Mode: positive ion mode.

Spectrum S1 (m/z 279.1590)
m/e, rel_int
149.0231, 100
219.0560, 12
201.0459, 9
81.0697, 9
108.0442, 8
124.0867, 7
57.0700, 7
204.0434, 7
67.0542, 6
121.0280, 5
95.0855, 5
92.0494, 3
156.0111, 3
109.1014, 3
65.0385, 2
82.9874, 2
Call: [M+H]+ of C16H22O4. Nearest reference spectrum Dibutyl phthalate, CCCCOC(=O)c1ccccc1C(=O)OCCCC; the fit is partial, so an isomer is as likely. The spectrum does not separate it from O=C1CCC2(CC1)OOC1(O2)C2CC3CC(C2)CC1C3. Class: Benzene and substituted derivatives. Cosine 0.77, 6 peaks. tR 466 s.
Assigned peaks: 149.0231 C8H5O3+; 121.0280 C7H5O2+; 109.1014 C8H13+; 95.0855 C7H11+; 81.0697 C6H9+; 67.0542 C5H7+; 57.0700 C4H9+

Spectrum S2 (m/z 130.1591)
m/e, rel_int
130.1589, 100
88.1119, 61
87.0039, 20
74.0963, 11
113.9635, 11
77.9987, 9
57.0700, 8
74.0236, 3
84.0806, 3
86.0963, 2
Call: The ion is C8H20N+. Class: Organonitrogen compounds. May be an in-source fragment. Estimated probability 1.00. tR 468 s.
Assigned peaks: 130.1589 C8H20N+ precursor; 88.1119 C5H14N+ (loss of C3H6); 74.0963 C4H12N+ (loss of C4H8); 57.0700 C4H9+ (loss of C4H11N)

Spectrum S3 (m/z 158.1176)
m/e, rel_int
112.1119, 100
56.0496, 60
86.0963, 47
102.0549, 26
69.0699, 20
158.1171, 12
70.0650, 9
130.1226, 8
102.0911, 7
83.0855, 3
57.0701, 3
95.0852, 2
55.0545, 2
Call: Ion C8H16NO2+, likely [M+H]+ of C8H15NO2; structure open. Estimated probability 0.87. tR 468 s.
Chance of each structure for C8H15NO2 [M+H]+: 2-(ethenylamino)-4-methylpentanoic acid, C=CNC(CC(C)C)C(=O)O, p=0.13; 2-methyl-4-(2-methylpropyl)-1,3-oxazolidin-5-one, CC(C)CC1NC(C)OC1=O, p=0.04; not listed, p=0.83
Assigned peaks: 158.1171 C8H16NO2+ precursor; 130.1226 C7H16NO+ (loss of CO); 112.1119 C7H14N+ (loss of CH2O2); 102.0911 C5H12NO+ (loss of C3H4O); 102.0549 C4H8NO2+ (loss of C4H8); 86.0963 C5H12N+ (loss of C3H4O2); 70.0650 C4H8N+ (loss of C4H8O2); 69.0699 C5H9+ (loss of C3H7NO2); 56.0496 C3H6N+

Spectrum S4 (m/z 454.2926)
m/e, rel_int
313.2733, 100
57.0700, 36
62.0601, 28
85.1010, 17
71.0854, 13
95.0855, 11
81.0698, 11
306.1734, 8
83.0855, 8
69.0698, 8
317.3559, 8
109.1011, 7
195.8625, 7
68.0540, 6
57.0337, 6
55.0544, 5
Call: Lipid: LPE 16:0 (C21H44NO7P, [M+H]+). tR 469 s.
Assigned peaks: 313.2733 C19H37O3+; 109.1011 C8H13+; 95.0855 C7H11+; 85.1010 C6H13+; 83.0855 C6H11+; 81.0698 C6H9+; 71.0854 C5H11+; 69.0698 C5H9+; 62.0601 C2H8NO+; 57.0700 C4H9+; 57.0337 C3H5O+; 55.0544 C4H7+

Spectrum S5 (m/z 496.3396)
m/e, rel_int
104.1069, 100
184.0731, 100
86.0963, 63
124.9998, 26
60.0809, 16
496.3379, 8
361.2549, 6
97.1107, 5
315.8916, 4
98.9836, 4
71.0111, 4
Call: lysophosphatidylcholine; LPC 16:0; C24H50NO7P; [M+H]+. tR 470 s.
Assigned peaks: 496.3379 C24H51NO7P+ precursor; 184.0731 C5H15NO4P+; 124.9998 C2H6O4P+; 104.1069 C5H14NO+; 86.0963 C5H12N+; 60.0809 C3H10N+

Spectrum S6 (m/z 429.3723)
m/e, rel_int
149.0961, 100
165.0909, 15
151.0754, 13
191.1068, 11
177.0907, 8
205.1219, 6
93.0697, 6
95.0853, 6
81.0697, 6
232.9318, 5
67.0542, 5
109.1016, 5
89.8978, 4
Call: The ion is C29H49O2+. Class: Prenol lipids. Estimated probability 0.99. tR 470 s.
Assigned peaks: 205.1219 C13H17O2+; 191.1068 C12H15O2+; 177.0907 C11H13O2+; 165.0909 C10H13O2+; 151.0754 C9H11O2+; 149.0961 C10H13O+; 109.1016 C8H13+; 95.0853 C7H11+; 93.0697 C7H9+; 81.0697 C6H9+; 67.0542 C5H7+

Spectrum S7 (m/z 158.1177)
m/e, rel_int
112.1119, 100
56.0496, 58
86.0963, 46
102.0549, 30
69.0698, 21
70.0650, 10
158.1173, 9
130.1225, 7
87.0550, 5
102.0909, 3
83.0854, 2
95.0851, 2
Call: Ion C8H16NO2+, likely [M+H]+ of C8H15NO2; structure open. Class: Carboxylic acids and derivatives. Estimated probability 0.87. tR 472 s.
Chance of each structure for C8H15NO2 [M+H]+: 2-(ethenylamino)-4-methylpentanoic acid, C=CNC(CC(C)C)C(=O)O, p=0.13; 2-methyl-4-(2-methylpropyl)-1,3-oxazolidin-5-one, CC(C)CC1NC(C)OC1=O, p=0.04; not listed, p=0.83
Assigned peaks: 158.1173 C8H16NO2+ precursor; 130.1225 C7H16NO+ (loss of CO); 112.1119 C7H14N+ (loss of CH2O2); 102.0549 C4H8NO2+ (loss of C4H8); 86.0963 C5H12N+ (loss of C3H4O2); 70.0650 C4H8N+ (loss of C4H8O2); 69.0698 C5H9+ (loss of C3H7NO2); 56.0496 C3H6N+

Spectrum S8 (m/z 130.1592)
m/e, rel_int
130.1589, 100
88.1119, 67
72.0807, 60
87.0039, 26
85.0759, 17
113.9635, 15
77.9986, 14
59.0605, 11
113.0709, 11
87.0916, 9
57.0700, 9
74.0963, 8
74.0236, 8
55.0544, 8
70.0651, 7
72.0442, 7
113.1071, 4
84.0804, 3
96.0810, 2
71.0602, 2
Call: The ion is C8H20N+. Class: Organonitrogen compounds. May be an in-source fragment. Estimated probability 1.00. tR 472 s.
Assigned peaks: 130.1589 C8H20N+ precursor; 88.1119 C5H14N+ (loss of C3H6); 74.0963 C4H12N+ (loss of C4H8); 72.0807 C4H10N+ (loss of C4H10); 57.0700 C4H9+ (loss of C4H11N); 55.0544 C4H7+ (loss of C4H13N)

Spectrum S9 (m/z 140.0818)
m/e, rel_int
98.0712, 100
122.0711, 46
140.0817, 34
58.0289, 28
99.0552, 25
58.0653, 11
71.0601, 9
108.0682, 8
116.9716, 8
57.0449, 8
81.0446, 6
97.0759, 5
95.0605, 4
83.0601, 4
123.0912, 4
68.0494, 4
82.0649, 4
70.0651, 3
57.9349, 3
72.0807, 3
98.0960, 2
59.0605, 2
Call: Ion C6H10N3O+, likely [M+H]+ of C6H9N3O; structure open. Estimated probability 0.85. tR 472 s.
Assigned peaks: 140.0817 C6H10N3O+ precursor; 122.0711 C6H8N3+ (loss of H2O); 99.0552 C4H7N2O+ (loss of C2H3N); 98.0712 C4H8N3+ (loss of C2H2O); 97.0759 C5H9N2+ (loss of HNCO); 95.0605 C5H7N2+ (loss of CH3NO); 83.0601 C4H7N2+ (loss of C2H3NO); 81.0446 C4H5N2+ (loss of C2H5NO); 71.0601 C3H7N2+ (loss of C3H3NO); 58.0653 C3H8N+ (loss of C3H2N2O); 58.0289 C2H4NO+ (loss of C4H6N2); 57.0449 C2H5N2+ (loss of C4H5NO)

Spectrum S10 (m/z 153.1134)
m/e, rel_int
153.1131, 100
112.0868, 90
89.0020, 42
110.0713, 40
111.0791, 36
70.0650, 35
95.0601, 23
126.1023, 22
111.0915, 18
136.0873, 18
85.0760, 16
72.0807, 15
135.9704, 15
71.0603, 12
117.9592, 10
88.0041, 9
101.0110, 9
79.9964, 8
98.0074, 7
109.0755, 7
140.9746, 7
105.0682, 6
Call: The ion is C7H13N4+. Estimated probability 1.00. tR 472 s.
Assigned peaks: 153.1131 C7H13N4+ precursor; 136.0873 C7H10N3+ (loss of NH3); 126.1023 C6H12N3+ (loss of HCN); 112.0868 C5H10N3+ (loss of C2H3N); 111.0915 C6H11N2+ (loss of CH2N2); 110.0713 C5H8N3+ (loss of C2H5N); 109.0755 C6H9N2+ (loss of CH4N2); 95.0601 C5H7N2+ (loss of C2H6N2); 85.0760 C4H9N2+ (loss of C3H4N2); 72.0807 C4H10N+ (loss of C3H3N3); 71.0603 C3H7N2+ (loss of C4H6N2); 70.0650 C4H8N+ (loss of C3H5N3)

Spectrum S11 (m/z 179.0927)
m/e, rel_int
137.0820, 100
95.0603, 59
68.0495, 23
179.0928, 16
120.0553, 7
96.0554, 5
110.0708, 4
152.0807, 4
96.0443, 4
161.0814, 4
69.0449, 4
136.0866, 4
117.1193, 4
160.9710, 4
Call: The ion is C8H11N4O+. Estimated probability 1.00. tR 472 s.
Assigned peaks: 179.0928 C8H11N4O+ precursor; 161.0814 C8H9N4+ (loss of H2O); 152.0807 C7H10N3O+ (loss of HCN); 137.0820 C6H9N4+ (loss of C2H2O); 120.0553 C6H6N3+ (loss of C2H5NO); 110.0708 C5H8N3+ (loss of C3H3NO); 96.0554 C4H6N3+ (loss of C4H5NO); 96.0443 C5H6NO+ (loss of C3H5N3); 95.0603 C5H7N2+ (loss of C3H4N2O); 68.0495 C4H6N+

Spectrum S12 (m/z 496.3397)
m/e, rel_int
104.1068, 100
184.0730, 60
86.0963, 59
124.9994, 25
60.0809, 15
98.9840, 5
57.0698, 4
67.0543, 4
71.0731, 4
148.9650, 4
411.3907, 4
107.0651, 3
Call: Level 3: LPC 16:0 | C24H50NO7P | [M+H]+. tR 474 s.
Assigned peaks: 184.0730 C5H15NO4P+; 124.9994 C2H6O4P+; 104.1068 C5H14NO+; 98.9840 H4O4P+; 86.0963 C5H12N+; 60.0809 C3H10N+; 57.0698 C4H9+

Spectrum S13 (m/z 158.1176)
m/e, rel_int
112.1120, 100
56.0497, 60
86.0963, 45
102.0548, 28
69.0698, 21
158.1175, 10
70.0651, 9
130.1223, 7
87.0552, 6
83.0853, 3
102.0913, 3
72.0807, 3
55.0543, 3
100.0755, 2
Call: Ion C8H16NO2+, likely [M+H]+ of C8H15NO2; structure open. Class: Carboxylic acids and derivatives. Estimated probability 0.88. tR 475 s.
Chance of each structure for C8H15NO2 [M+H]+: 2-(ethenylamino)-4-methylpentanoic acid, C=CNC(CC(C)C)C(=O)O, p=0.13; 2-methyl-4-(2-methylpropyl)-1,3-oxazolidin-5-one, CC(C)CC1NC(C)OC1=O, p=0.04; not listed, p=0.83
Assigned peaks: 158.1175 C8H16NO2+ precursor; 130.1223 C7H16NO+ (loss of CO); 112.1120 C7H14N+ (loss of CH2O2); 102.0548 C4H8NO2+ (loss of C4H8); 86.0963 C5H12N+ (loss of C3H4O2); 70.0651 C4H8N+ (loss of C4H8O2); 69.0698 C5H9+ (loss of C3H7NO2); 56.0497 C3H6N+

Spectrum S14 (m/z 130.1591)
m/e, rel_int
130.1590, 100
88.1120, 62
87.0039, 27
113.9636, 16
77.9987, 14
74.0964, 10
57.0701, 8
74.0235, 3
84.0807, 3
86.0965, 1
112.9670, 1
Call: The ion is C8H20N+. Class: Organonitrogen compounds. May be an in-source fragment. Estimated probability 1.00. tR 476 s.
Assigned peaks: 130.1590 C8H20N+ precursor; 88.1120 C5H14N+ (loss of C3H6); 74.0964 C4H12N+ (loss of C4H8); 57.0701 C4H9+ (loss of C4H11N)

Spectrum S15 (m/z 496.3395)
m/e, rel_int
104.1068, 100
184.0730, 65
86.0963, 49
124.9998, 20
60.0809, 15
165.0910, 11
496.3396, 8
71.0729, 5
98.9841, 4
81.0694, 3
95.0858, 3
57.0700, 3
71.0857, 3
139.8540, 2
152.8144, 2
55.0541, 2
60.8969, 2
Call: LPC 16:0, C24H50NO7P, [M+H]+; lysophosphatidylcholine by its class-specific fragments. tR 477 s.
Assigned peaks: 496.3396 C24H51NO7P+ precursor; 184.0730 C5H15NO4P+; 165.0910 C10H13O2+; 124.9998 C2H6O4P+; 104.1068 C5H14NO+; 98.9841 H4O4P+; 86.0963 C5H12N+; 60.0809 C3H10N+

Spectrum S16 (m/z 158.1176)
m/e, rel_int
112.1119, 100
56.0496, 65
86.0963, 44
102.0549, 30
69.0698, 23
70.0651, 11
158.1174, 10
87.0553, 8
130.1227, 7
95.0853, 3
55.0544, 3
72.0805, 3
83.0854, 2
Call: Ion C8H16NO2+, likely [M+H]+ of C8H15NO2; structure open. Class: Carboxylic acids and derivatives. Estimated probability 0.87. tR 478 s.
Chance of each structure for C8H15NO2 [M+H]+: 2-(ethenylamino)-4-methylpentanoic acid, C=CNC(CC(C)C)C(=O)O, p=0.13; 2-methyl-4-(2-methylpropyl)-1,3-oxazolidin-5-one, CC(C)CC1NC(C)OC1=O, p=0.04; not listed, p=0.83
Assigned peaks: 158.1174 C8H16NO2+ precursor; 130.1227 C7H16NO+ (loss of CO); 112.1119 C7H14N+ (loss of CH2O2); 102.0549 C4H8NO2+ (loss of C4H8); 86.0963 C5H12N+ (loss of C3H4O2); 70.0651 C4H8N+ (loss of C4H8O2); 69.0698 C5H9+ (loss of C3H7NO2); 56.0496 C3H6N+

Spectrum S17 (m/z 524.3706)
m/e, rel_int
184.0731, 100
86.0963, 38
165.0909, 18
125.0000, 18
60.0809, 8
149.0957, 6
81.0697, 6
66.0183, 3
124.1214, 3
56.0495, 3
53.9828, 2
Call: The ion is C26H55NO7P+. Class: Glycerophospholipids. Estimated probability 1.00. tR 478 s.
Assigned peaks: 184.0731 C5H15NO4P+; 165.0909 C10H13O2+; 149.0957 C10H13O+; 125.0000 C2H6O4P+; 86.0963 C5H12N+; 81.0697 C6H9+; 60.0809 C3H10N+

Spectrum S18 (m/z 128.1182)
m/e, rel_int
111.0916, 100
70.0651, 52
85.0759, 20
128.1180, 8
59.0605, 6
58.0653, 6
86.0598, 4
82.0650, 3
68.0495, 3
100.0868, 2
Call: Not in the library, but it fragments like 1-Methylhistamine (Cn1cnc(CCN)c1) offset by +2.0157 = +H2. (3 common, 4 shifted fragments) Likely C6H13N3, observed as [M+H]+. The scaffold is a hypothesis. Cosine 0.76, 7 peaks. tR 479 s.
Assigned peaks: 128.1180 C6H14N3+ precursor; 111.0916 C6H11N2+ (loss of NH3); 82.0650 C5H8N+ (loss of CH6N2); 70.0651 C4H8N+ (loss of C2H6N2); 68.0495 C4H6N+ (loss of C2H8N2); 58.0653 C3H8N+ (loss of C3H6N2)

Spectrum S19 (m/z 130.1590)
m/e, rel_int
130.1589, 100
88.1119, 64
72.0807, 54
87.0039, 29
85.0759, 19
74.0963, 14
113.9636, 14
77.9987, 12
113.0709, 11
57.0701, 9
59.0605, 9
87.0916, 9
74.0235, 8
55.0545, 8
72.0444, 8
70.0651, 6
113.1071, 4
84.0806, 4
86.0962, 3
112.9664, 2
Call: The ion is C8H20N+. Class: Organonitrogen compounds. May be an in-source fragment. Estimated probability 1.00. tR 479 s.
Assigned peaks: 130.1589 C8H20N+ precursor; 88.1119 C5H14N+ (loss of C3H6); 86.0962 C5H12N+ (loss of C3H8); 74.0963 C4H12N+ (loss of C4H8); 72.0807 C4H10N+ (loss of C4H10); 57.0701 C4H9+ (loss of C4H11N); 55.0545 C4H7+ (loss of C4H13N)

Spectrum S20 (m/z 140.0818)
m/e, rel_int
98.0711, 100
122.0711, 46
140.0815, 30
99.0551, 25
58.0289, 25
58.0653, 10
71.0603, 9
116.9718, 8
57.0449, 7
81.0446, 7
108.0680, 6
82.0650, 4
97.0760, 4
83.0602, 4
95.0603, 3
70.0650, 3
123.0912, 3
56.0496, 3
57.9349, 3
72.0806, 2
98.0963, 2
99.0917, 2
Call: Ion C6H10N3O+, likely [M+H]+ of C6H9N3O; structure open. Estimated probability 0.85. tR 481 s.
Assigned peaks: 140.0815 C6H10N3O+ precursor; 122.0711 C6H8N3+ (loss of H2O); 99.0551 C4H7N2O+ (loss of C2H3N); 98.0711 C4H8N3+ (loss of C2H2O); 82.0650 C5H8N+ (loss of CH2N2O); 81.0446 C4H5N2+ (loss of C2H5NO); 71.0603 C3H7N2+ (loss of C3H3NO); 58.0653 C3H8N+ (loss of C3H2N2O); 58.0289 C2H4NO+ (loss of C4H6N2); 57.0449 C2H5N2+ (loss of C4H5NO)

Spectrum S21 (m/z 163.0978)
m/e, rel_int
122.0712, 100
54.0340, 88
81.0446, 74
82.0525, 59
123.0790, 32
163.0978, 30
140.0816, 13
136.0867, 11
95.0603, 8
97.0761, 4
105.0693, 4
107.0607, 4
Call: The ion is C8H11N4+. Estimated probability 1.00. tR 481 s.
Assigned peaks: 163.0978 C8H11N4+ precursor; 136.0867 C7H10N3+ (loss of HCN); 123.0790 C6H9N3+•; 122.0712 C6H8N3+ (loss of C2H3N); 97.0761 C5H9N2+ (loss of C3H2N2); 95.0603 C5H7N2+ (loss of C3H4N2); 81.0446 C4H5N2+ (loss of C4H6N2); 54.0340 C3H4N+

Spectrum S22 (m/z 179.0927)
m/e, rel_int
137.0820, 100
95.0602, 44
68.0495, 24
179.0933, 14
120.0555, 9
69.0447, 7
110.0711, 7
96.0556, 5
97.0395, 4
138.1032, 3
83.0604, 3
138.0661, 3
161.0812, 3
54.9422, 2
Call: The ion is C8H11N4O+. Estimated probability 1.00. tR 481 s.
Assigned peaks: 179.0933 C8H11N4O+ precursor; 137.0820 C6H9N4+ (loss of C2H2O); 120.0555 C6H6N3+ (loss of C2H5NO); 110.0711 C5H8N3+ (loss of C3H3NO); 97.0395 C4H5N2O+ (loss of C4H6N2); 96.0556 C4H6N3+ (loss of C4H5NO); 95.0602 C5H7N2+ (loss of C3H4N2O); 69.0447 C3H5N2+; 68.0495 C4H6N+

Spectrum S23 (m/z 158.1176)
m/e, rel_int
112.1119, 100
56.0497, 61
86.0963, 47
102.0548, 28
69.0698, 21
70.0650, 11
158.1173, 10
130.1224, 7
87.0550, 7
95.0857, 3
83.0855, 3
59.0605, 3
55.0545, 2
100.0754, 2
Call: Ion C8H16NO2+, likely [M+H]+ of C8H15NO2; structure open. Class: Carboxylic acids and derivatives. Estimated probability 0.88. tR 481 s.
Chance of each structure for C8H15NO2 [M+H]+: 2-(ethenylamino)-4-methylpentanoic acid, C=CNC(CC(C)C)C(=O)O, p=0.13; 2-methyl-4-(2-methylpropyl)-1,3-oxazolidin-5-one, CC(C)CC1NC(C)OC1=O, p=0.04; not listed, p=0.83
Assigned peaks: 158.1173 C8H16NO2+ precursor; 130.1224 C7H16NO+ (loss of CO); 112.1119 C7H14N+ (loss of CH2O2); 102.0548 C4H8NO2+ (loss of C4H8); 86.0963 C5H12N+ (loss of C3H4O2); 70.0650 C4H8N+ (loss of C4H8O2); 69.0698 C5H9+ (loss of C3H7NO2); 56.0497 C3H6N+

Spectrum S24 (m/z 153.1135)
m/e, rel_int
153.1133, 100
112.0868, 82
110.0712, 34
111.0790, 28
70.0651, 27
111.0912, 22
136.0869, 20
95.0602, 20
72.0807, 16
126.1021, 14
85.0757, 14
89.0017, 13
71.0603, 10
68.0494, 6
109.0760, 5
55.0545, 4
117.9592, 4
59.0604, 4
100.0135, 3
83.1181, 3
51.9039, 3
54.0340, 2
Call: The ion is C7H13N4+. Estimated probability 1.00. tR 482 s.
Assigned peaks: 153.1133 C7H13N4+ precursor; 136.0869 C7H10N3+ (loss of NH3); 126.1021 C6H12N3+ (loss of HCN); 112.0868 C5H10N3+ (loss of C2H3N); 111.0912 C6H11N2+ (loss of CH2N2); 110.0712 C5H8N3+ (loss of C2H5N); 109.0760 C6H9N2+ (loss of CH4N2); 95.0602 C5H7N2+ (loss of C2H6N2); 85.0757 C4H9N2+ (loss of C3H4N2); 72.0807 C4H10N+ (loss of C3H3N3); 71.0603 C3H7N2+ (loss of C4H6N2); 70.0651 C4H8N+ (loss of C3H5N3); 68.0494 C4H6N+ (loss of C3H7N3); 59.0604 C2H7N2+ (loss of C5H6N2); 55.0545 C4H7+ (loss of C3H6N4)

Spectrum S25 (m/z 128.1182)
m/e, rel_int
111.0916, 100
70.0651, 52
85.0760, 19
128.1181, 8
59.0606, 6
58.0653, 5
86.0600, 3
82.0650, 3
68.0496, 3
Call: Ion C6H14N3+, likely [M+H]+ of C6H13N3; structure open. Estimated probability 0.91. tR 482 s.
Chance of each structure for C6H13N3 [M+H]+: 2-(2-methyl-4,5-dihydroimidazol-1-yl)ethanamine, CC1=NCCN1CCN, p=0.23; (2-methyl-1,4,5,6-tetrahydropyrimidin-6-yl)methanamine, CC1=NCCC(CN)N1, p=0.06; 2,6-dimethyl-1,4,5,6-tetrahydropyrimidin-4-amine, CC1=NC(N)CC(C)N1, p=0.04; not listed, p=0.67
Assigned peaks: 128.1181 C6H14N3+ precursor; 111.0916 C6H11N2+ (loss of NH3); 85.0760 C4H9N2+ (loss of C2H5N); 70.0651 C4H8N+ (loss of C2H6N2); 59.0606 C2H7N2+ (loss of C4H7N); 58.0653 C3H8N+ (loss of C3H6N2)

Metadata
Source: Mus musculus
Acquired on: Q Exactive
Study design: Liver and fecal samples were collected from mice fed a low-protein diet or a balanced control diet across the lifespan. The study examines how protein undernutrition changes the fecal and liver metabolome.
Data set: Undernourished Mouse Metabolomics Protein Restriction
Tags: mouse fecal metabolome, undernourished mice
